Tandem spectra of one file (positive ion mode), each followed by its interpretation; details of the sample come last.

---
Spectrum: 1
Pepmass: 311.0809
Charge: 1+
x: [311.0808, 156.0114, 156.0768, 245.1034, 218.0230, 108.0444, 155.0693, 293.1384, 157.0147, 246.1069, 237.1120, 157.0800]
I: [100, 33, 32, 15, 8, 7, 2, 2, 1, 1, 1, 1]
label: ["precursor", "C6H6NO2S+ from *S(=O)(=O)c1ccc(N)cc1", "C6H10N3O2+ from *Nc1cc(OC)nc(OC)n1", "C12H13N4O2+", "C6H8N3O4S+ from *S(=O)(=O)Nc1cc(OC)nc(OC)n1", "C6H6NO+", null, null, null, null, null, null]
Call: Level 2: Sulfadimethoxine | C12H14N4O4S | [M+H]+ | COc1cc(NS(=O)(=O)c2ccc(N)cc2)nc(OC)n1. Belongs to Benzene and substituted derivatives. Observed at 234 s.

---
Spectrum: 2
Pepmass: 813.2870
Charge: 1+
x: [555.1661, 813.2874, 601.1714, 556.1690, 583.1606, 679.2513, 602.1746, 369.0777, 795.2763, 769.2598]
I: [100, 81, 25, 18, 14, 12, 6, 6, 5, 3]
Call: Not annotated. Observed at 377 s.

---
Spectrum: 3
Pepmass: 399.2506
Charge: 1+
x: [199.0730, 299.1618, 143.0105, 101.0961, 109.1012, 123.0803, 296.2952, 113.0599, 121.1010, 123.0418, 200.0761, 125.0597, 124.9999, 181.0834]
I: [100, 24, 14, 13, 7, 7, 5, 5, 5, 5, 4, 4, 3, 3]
label: ["C6H16O5P+", "C12H28O6P+", "C2H8O5P+", null, null, null, null, null, null, null, null, null, "C2H6O4P+", null]
Call: [M+H]+ of C18H39O7P. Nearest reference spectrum Tri(butoxyethyl)phosphate, CCCCOCCOP(=O)(OCCOCCCC)OCCOCCCC; the fit is partial, so an isomer is as likely. Compound class: Organic acids and derivatives / Organic phosphoric acids and derivatives. Observed at 450 s.

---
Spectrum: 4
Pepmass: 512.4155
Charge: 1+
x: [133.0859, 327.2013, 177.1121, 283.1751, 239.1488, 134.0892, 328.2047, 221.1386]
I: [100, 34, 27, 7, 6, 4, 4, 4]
label: ["C6H13O3+", "C14H31O8+", "C8H17O4+", "C12H27O7+", "C10H23O6+", null, null, null]
Call: Ion C26H58NO8+, likely [M+NH4]+ of C26H54O8; structure open. Likely class: Organooxygen compounds. Confidence 0.96. Observed at 466 s.
Possible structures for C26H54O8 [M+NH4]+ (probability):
  Dodecylheptaglycol, CCCCCCCCCCCCOCCOCCOCCOCCOCCOCCOCCO (0.38)
  CCCCCCCCCCC(C)OCCOCCOCCOCCOCCOCCOCCO (in silico) (0.04)
  CCCCCCCC(CCCC)OCCOCCOCCOCCOCCOCCOCCO (0.04)
  none of these (0.54)

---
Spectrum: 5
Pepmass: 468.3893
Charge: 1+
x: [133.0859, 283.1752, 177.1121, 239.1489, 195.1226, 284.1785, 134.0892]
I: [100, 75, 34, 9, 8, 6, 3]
label: [null, "C12H27O7+", null, "C10H23O6+", "C8H19O5+", null, null]
Call: Ion C24H54NO7+, likely [M+NH4]+ of C24H50O7; structure open. Likely class: Organooxygen compounds. Confidence 0.96. Observed at 468 s.
Possible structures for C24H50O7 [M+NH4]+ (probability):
  Hexaethylene glycol monododecyl ether, CCCCCCCCCCCCOCCOCCOCCOCCOCCOCCO (0.30)
  CCCCCCCCCCC(C)OCCOCCOCCOCCOCCOCCO (in silico) (0.07)
  CC(C)CC(C)CC(CC(C)C)OCCOCCOCCOCCOCCOCCO (0.07)
  none of these (0.56)

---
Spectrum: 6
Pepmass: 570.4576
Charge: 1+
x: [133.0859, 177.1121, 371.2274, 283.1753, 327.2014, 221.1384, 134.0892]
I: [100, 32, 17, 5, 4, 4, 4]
label: ["C6H13O3+", "C8H17O4+", "C16H35O9+", "C12H27O7+", "C14H31O8+", null, null]
Call: Ion C29H64NO9+, likely [M+NH4]+ of C29H60O9; structure open. Likely class: Organooxygen compounds. Confidence 0.92. Observed at 480 s.
Possible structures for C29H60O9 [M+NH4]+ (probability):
  CCCCCCCCCCCC(C)OCCOCCOCCOCCOCCOCCOCCOCCO (0.27)
  CCCCCCCCCCCCCOCCOCCOCCOCCOCCOCCOCCOCCO (0.18)
  none of these (0.55)

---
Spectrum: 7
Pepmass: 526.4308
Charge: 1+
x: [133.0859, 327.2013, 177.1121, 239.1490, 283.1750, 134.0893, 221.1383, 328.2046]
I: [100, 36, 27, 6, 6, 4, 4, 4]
label: [null, "C14H31O8+", null, "C10H23O6+", "C12H27O7+", null, null, null]
Call: Ion C27H60NO8+, likely [M+NH4]+ of C27H56O8; structure open. Likely class: Organooxygen compounds. Confidence 0.98. Observed at 481 s.
Possible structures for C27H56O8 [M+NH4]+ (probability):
  CCCCCCCCCCCCCOCCOCCOCCOCCOCCOCCOCCO (0.17)
  CCCCCCCCCCCC(C)OCCOCCOCCOCCOCCOCCOCCO (in silico) (0.09)
  none of these (0.74)

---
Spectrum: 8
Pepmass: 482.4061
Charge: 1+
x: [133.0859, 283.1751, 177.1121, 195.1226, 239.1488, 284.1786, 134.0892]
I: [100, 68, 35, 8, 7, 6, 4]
label: [null, "C12H27O7+", null, "C8H19O5+", "C10H23O6+", null, null]
Call: Ion C25H56NO7+, likely [M+NH4]+ of C25H52O7; structure open. Likely class: Organooxygen compounds. Confidence 0.90. Observed at 482 s.
Possible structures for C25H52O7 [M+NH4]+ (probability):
  CCCCCCCCCCCCCOCCOCCOCCOCCOCCOCCO (0.24)
  CCCCCCCCCCCC(C)OCCOCCOCCOCCOCCOCCO (in silico) (0.08)
  none of these (0.68)

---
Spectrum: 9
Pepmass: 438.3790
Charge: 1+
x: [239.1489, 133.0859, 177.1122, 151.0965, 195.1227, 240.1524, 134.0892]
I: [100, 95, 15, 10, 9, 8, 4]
label: ["C10H23O6+", null, null, "C6H15O4+", "C8H19O5+", null, null]
Call: Ion C23H52NO6+, likely [M+NH4]+ of C23H48O6; structure open. Likely class: Organooxygen compounds. Confidence 0.92. Observed at 483 s.
Possible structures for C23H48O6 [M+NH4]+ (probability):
  2-[2-[2-[2-(2-tridecoxyethoxy)ethoxy]ethoxy]ethoxy]ethanol, CCCCCCCCCCCCCOCCOCCOCCOCCOCCO (0.13)
  CCCCCCCCCCCC(C)OCCOCCOCCOCCOCCO (in silico) (0.12)
  none of these (0.75)

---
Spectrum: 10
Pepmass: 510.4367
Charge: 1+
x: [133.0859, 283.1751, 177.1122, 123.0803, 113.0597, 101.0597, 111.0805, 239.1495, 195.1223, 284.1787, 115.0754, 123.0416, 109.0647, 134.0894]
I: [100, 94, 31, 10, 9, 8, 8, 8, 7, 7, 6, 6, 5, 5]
label: [null, "C12H27O7+", null, "C8H11O+", "C6H9O2+", "C5H9O2+", "C7H11O+", "C10H23O6+", "C8H19O5+", null, "C6H11O2+", null, "C7H9O+", null]
Call: Ion C27H60NO7+, likely [M+NH4]+ of C27H56O7; structure open. Confidence 0.91. Observed at 483 s.
Possible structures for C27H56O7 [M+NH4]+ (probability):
  CCCCCCCCCCCCCCCOCCOCCOCCOCCOCCOCCO (0.33)
  CCCCCCCCCCCCCC(C)OCCOCCOCCOCCOCCOCCO (in silico) (0.06)
  none of these (0.61)

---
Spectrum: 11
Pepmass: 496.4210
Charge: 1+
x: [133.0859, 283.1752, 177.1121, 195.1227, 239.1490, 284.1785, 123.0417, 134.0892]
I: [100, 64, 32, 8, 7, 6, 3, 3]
label: [null, "C12H27O7+", null, "C8H19O5+", "C10H23O6+", null, null, null]
Call: Ion C26H58NO7+, likely [M+NH4]+ of C26H54O7; structure open. Likely class: Organooxygen compounds. Confidence 0.95. Observed at 496 s.
Possible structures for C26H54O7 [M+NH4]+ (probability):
  3,6,9,12,15,18-Hexaoxadotriacontan-1-ol, CCCCCCCCCCCCCCOCCOCCOCCOCCOCCOCCO (0.43)
  CCCCCCCCCCCCC(C)OCCOCCOCCOCCOCCOCCO (in silico) (0.07)
  none of these (0.50)

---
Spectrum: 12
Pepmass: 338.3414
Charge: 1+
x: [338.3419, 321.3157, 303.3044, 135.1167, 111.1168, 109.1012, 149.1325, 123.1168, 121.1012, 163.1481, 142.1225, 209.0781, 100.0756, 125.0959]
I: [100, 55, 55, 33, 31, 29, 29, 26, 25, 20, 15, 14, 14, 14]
label: ["precursor", "C22H41O+", "C22H39+", "C10H15+", "C8H15+", "C8H13+", "C11H17+", "C9H15+", "C9H13+", "C12H19+", "C8H16NO+", null, null, null]
Call: C22H43NO, [M+H]+: FA 22:1 amide or an isomer (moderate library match). Class: fatty acid amide. Observed at 509 s.

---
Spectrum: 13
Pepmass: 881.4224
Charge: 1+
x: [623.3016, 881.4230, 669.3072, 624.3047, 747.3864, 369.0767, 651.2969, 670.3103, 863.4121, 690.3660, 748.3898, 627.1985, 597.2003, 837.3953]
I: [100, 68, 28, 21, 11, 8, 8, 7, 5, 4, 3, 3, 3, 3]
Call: Unassigned. Observed at 514 s.

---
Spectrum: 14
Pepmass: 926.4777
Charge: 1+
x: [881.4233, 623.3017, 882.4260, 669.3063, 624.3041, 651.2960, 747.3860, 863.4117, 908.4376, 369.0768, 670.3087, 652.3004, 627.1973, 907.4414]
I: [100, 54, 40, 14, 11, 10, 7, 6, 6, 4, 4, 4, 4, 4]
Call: No confident match or formula. Observed at 514 s.

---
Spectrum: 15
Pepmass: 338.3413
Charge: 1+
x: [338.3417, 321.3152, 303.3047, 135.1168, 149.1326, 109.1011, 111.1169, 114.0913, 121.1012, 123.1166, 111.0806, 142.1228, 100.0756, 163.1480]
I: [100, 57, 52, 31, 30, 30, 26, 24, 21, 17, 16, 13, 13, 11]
label: ["precursor", "C22H41O+", "C22H39+", "C10H15+", "C11H17+", "C8H13+", "C8H15+", "C6H12NO+", "C9H13+", "C9H15+", null, "C8H16NO+", null, "C12H19+"]
Call: Tentative: FA 22:1 amide (C22H43NO, [M+H]+). Class: fatty acid amide. Observed at 532 s.

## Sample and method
Source: Mycobacterium sp. BK558
Acquired on: Q Exactive
Study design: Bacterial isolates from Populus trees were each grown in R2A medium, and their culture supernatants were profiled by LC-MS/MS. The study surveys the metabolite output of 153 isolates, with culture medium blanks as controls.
This injection: strain: Mycobacterium sp. BK558; medium: R2A; material: culture supernatant; extract: methanol-water (1:1); method: C18 reverse phase, positive mode, Q Exactive
Data set: Populus trees 153 microbial isolates
Keywords: Populus tree, Plant-microbiome
